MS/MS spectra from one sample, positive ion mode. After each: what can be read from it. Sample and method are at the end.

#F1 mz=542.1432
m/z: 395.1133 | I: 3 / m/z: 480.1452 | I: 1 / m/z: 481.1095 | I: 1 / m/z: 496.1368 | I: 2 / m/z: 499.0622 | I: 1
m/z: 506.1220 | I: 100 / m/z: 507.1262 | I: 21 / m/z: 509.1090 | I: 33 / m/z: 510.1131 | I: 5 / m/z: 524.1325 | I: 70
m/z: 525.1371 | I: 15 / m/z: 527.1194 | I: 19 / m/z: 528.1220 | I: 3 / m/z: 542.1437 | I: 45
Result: Composition C30H24NO9+; not identified further. Estimated probability 0.97. Retention time: 5.9 min.
Peak formulas, by exact mass: m/z 542.1437 C30H24NO9+ precursor | m/z 527.1194 C29H21NO9+• | m/z 524.1325 C30H22NO8+ | m/z 509.1090 C29H19NO8+• | m/z 506.1220 C30H20NO7+

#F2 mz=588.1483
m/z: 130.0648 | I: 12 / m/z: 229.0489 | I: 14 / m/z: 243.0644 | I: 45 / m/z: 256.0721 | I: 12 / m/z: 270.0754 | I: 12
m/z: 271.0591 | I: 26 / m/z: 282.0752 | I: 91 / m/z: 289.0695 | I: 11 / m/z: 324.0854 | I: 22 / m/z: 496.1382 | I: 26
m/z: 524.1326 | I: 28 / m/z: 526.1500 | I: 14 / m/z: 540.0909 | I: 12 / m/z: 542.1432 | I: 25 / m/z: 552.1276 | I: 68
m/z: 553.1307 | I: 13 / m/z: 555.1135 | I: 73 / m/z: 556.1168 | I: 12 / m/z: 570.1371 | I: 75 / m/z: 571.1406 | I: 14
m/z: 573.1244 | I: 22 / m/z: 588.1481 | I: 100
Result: Composition C31H26NO11+; not identified further. Estimated probability 0.96. Retention time: 5.9 min.
Peak formulas, by exact mass: m/z 588.1481 C31H26NO11+ precursor | m/z 573.1244 C30H23NO11+• | m/z 570.1371 C31H24NO10+ | m/z 555.1135 C30H21NO10+• | m/z 552.1276 C31H22NO9+ | m/z 542.1432 C30H24NO9+ | m/z 540.0909 C29H18NO10+ | m/z 526.1500 C30H24NO8+ | m/z 524.1326 C30H22NO8+ | m/z 496.1382 C29H22NO7+ | m/z 324.0854 C18H14NO5+ | m/z 289.0695 C15H13O6+ | m/z 282.0752 C16H12NO4+ | m/z 271.0591 C15H11O5+ | m/z 270.0754 C15H12NO4+ | m/z 256.0721 C15H12O4+• | m/z 243.0644 C14H11O4+ | m/z 229.0489 C13H9O4+ | m/z 130.0648 C9H8N+

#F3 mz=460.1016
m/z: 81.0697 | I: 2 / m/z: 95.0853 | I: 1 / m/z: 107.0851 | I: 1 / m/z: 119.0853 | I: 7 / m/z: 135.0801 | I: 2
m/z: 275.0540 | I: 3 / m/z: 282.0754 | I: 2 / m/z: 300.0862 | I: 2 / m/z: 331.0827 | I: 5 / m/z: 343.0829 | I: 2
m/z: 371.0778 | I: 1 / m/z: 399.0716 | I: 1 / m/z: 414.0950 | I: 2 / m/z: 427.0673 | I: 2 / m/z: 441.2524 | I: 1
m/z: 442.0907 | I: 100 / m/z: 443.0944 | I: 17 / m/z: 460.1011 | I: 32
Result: Tentative composition C25H18NO8+. Estimated probability 0.66. Retention time: 6.0 min.
Peak formulas, by exact mass: m/z 460.1011 C25H18NO8+ precursor | m/z 442.0907 C25H16NO7+

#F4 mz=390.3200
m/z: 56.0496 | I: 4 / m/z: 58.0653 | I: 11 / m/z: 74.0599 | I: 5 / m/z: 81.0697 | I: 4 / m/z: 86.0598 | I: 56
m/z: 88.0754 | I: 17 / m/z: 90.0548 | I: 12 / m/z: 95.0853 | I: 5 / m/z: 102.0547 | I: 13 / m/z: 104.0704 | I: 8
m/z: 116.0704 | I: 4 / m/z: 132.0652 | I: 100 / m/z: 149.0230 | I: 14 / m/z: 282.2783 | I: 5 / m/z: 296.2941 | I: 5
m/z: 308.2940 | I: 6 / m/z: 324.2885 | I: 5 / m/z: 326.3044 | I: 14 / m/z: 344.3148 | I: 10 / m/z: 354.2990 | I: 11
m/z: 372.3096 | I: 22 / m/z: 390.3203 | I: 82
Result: Ion C21H44NO5+, likely [M+H]+ of C21H43NO5; structure open. Estimated probability 0.98. Retention time: 6.0 min.
Peak formulas, by exact mass: m/z 390.3203 C21H44NO5+ precursor | m/z 372.3096 C21H42NO4+ | m/z 354.2990 C21H40NO3+ | m/z 344.3148 C20H42NO3+ | m/z 326.3044 C20H40NO2+ | m/z 324.2885 C20H38NO2+ | m/z 308.2940 C20H38NO+ | m/z 296.2941 C19H38NO+ | m/z 282.2783 C18H36NO+ | m/z 132.0652 C5H10NO3+ | m/z 104.0704 C4H10NO2+ | m/z 102.0547 C4H8NO2+ | m/z 95.0853 C7H11+ | m/z 90.0548 C3H8NO2+ | m/z 88.0754 C4H10NO+ | m/z 86.0598 C4H8NO+ | m/z 81.0697 C6H9+ | m/z 74.0599 C3H8NO+ | m/z 58.0653 C3H8N+ | m/z 56.0496 C3H6N+
Ranked candidates for C21H43NO5 [M+H]+: CCCCCCCCCCCCCCC(O)C(O)C(CO)NC(C)C(=O)O (in silico) 0.18 | something else 0.82

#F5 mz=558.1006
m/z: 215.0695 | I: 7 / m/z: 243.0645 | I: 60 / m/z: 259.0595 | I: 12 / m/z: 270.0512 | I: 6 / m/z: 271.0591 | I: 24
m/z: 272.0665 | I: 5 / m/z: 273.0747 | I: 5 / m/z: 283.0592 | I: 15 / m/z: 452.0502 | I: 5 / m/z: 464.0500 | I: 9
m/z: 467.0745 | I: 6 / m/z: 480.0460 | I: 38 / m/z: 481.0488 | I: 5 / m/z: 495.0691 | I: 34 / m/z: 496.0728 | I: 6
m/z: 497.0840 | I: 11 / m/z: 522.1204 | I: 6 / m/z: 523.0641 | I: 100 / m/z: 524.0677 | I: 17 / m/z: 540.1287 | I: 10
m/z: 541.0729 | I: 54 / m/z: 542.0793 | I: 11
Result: Ion C29H20NO11+, likely [M+NH4]+ of C29H16O11; structure open. Estimated probability 0.93. Retention time: 6.1 min.
Peak formulas, by exact mass: m/z 523.0641 C29H15O10+ | m/z 497.0840 C28H17O9+ | m/z 495.0691 C28H15O9+ | m/z 467.0745 C27H15O8+ | m/z 283.0592 C16H11O5+ | m/z 273.0747 C15H13O5+ | m/z 271.0591 C15H11O5+ | m/z 259.0595 C14H11O5+ | m/z 243.0645 C14H11O4+ | m/z 215.0695 C13H11O3+

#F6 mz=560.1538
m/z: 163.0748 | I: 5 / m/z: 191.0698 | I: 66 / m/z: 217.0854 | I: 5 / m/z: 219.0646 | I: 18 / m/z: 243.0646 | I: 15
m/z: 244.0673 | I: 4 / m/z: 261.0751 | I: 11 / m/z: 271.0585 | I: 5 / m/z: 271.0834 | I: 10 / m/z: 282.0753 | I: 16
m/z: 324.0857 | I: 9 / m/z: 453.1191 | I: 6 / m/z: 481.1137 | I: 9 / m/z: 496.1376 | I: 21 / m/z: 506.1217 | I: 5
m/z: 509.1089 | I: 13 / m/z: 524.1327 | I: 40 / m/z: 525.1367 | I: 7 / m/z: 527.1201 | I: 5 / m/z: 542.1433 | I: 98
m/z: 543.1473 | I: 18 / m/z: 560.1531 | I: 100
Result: Composition C30H26NO10+; not identified further. Likely class: Benzoxazines. Estimated probability 0.98. Retention time: 6.1 min.
Peak formulas, by exact mass: m/z 560.1531 C30H26NO10+ precursor | m/z 542.1433 C30H24NO9+ | m/z 524.1327 C30H22NO8+ | m/z 509.1089 C29H19NO8+• | m/z 506.1217 C30H20NO7+ | m/z 496.1376 C29H22NO7+ | m/z 324.0857 C18H14NO5+ | m/z 282.0753 C16H12NO4+ | m/z 271.0834 C15H13NO4+• | m/z 271.0585 C15H11O5+ | m/z 261.0751 C14H13O5+ | m/z 243.0646 C14H11O4+ | m/z 219.0646 C12H11O4+ | m/z 217.0854 C13H13O3+ | m/z 191.0698 C11H11O3+ | m/z 163.0748 C10H11O2+

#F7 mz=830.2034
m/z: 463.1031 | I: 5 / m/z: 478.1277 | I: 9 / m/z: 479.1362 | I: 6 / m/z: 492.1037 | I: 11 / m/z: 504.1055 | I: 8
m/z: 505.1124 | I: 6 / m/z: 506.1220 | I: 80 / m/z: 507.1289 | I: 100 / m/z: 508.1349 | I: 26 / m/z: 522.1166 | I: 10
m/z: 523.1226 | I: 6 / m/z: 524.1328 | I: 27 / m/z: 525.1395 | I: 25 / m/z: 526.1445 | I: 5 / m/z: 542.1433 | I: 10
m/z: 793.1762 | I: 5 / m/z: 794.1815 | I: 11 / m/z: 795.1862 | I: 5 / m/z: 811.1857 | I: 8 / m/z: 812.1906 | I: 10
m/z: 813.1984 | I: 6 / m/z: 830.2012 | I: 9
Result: Not annotated. Retention time: 6.1 min.

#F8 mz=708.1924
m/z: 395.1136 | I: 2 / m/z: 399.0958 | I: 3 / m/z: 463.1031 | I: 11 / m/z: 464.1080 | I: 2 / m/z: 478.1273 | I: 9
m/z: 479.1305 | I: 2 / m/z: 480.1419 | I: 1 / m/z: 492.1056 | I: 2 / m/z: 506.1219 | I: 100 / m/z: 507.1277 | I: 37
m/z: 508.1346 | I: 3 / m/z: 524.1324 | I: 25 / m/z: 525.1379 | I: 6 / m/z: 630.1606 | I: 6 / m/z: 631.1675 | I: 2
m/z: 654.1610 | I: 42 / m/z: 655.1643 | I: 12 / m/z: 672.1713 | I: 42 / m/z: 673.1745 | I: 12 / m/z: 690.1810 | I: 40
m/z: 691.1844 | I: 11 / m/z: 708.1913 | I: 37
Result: The ion is best explained as C29H36F2NO17+. Retention time: 6.2 min.
Peak formulas, by exact mass: m/z 708.1913 C29H36F2NO17+ precursor | m/z 690.1810 C29H34F2NO16+ | m/z 672.1713 C29H32F2NO15+ | m/z 654.1610 C29H30F2NO14+ | m/z 630.1606 C27H30F2NO14+ | m/z 478.1273 C26H21FNO7+

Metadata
Organism: Alternaria
Mass spectrometer: Q Exactive
Method: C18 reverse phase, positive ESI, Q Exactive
Material: fungal culture extract
Extract: ethyl acetate
Time: 3 weeks
Project: Chemical and Genetic Fungal Diversity
